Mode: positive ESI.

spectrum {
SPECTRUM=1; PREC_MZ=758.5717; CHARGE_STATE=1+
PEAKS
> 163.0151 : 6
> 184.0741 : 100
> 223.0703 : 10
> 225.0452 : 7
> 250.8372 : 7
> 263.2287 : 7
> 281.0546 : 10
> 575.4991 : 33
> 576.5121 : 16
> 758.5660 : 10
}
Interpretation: Level 3: PC 34:2 | C42H80NO8P | [M+H]+. Retention time: 9.9 min.
Peaks: 758.5660: C42H81NO8P+ (precursor) | 163.0151: C5H8O4P+

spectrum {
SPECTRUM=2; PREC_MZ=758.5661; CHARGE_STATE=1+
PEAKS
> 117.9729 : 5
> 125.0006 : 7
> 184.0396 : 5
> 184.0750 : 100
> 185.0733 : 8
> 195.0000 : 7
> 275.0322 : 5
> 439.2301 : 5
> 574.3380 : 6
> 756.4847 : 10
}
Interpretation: PC 34:2, C42H80NO8P, [M+H]+; phosphatidylcholine by its class-specific fragments. Retention time: 10.9 min.
Peaks: 184.0750: C12H10NO+ | 184.0396: C11H6NO2+ | 125.0006: C2H6O4P+

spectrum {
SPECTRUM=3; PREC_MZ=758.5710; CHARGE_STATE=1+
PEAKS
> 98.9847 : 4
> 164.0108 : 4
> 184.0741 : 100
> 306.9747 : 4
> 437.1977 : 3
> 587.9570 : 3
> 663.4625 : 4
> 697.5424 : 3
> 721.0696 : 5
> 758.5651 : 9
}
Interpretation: Lipid: PC 34:2 (C42H80NO8P, [M+H]+). Retention time: 11.0 min.

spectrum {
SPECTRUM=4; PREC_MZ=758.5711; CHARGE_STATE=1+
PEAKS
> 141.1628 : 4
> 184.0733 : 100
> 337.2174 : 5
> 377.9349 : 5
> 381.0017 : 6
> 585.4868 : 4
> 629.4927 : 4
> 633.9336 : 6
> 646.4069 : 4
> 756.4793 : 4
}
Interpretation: Lipid: PC 34:2 (C42H80NO8P, [M+H]+). Retention time: 11.0 min.
Peaks: 629.4927: C36H70O6P+ | 337.2174: C23H29O2+ | 184.0733: C5H15NO4P+

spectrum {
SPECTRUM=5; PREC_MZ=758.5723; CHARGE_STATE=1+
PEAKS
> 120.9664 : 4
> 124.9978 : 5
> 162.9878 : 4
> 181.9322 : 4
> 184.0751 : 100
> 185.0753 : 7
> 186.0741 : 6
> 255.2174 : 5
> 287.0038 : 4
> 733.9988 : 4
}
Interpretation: phosphatidylcholine; PC 34:2; C42H80NO8P; [M+H]+. Retention time: 11.3 min.
Peaks: 184.0751: C12H10NO+

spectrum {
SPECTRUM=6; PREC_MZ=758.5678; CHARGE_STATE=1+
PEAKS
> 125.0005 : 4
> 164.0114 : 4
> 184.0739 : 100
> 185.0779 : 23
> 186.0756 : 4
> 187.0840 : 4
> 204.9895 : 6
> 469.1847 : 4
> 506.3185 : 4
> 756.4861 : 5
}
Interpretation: PC 34:2, C42H80NO8P, [M+H]+; phosphatidylcholine by its class-specific fragments. Retention time: 11.3 min.
Peaks: 204.9895: C6H6O6P+ | 184.0739: C5H15NO4P+

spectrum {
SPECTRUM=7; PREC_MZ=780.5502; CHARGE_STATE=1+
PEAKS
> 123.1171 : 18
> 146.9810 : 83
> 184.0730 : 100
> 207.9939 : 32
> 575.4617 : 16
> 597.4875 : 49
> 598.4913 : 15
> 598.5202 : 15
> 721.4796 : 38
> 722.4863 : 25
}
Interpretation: Composition C42H80NNaO8P+; not identified further. Class: Glycerophospholipids. Another ion of the same compound would help confirm this. Confidence 0.95. Retention time: 11.4 min.
Peaks: 721.4796: C39H71NaO8P+ loss of C3H9N | 146.9810: C2H5NaO4P+ | 123.1171: C9H15+

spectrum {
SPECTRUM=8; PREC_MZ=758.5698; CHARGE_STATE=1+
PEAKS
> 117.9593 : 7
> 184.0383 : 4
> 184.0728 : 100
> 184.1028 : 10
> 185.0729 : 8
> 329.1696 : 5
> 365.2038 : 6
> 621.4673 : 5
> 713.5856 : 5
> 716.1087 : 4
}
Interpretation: Level 3: PC 34:2 | C42H80NO8P | [M+H]+. Retention time: 11.4 min.
Peaks: 329.1696: C13H30O7P+ | 184.0728: C5H15NO4P+

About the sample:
MS platform: maXis
Sample metadata: method: reverse phase C18, ESI positive, maXis Q-TOF; run type: blank
Project: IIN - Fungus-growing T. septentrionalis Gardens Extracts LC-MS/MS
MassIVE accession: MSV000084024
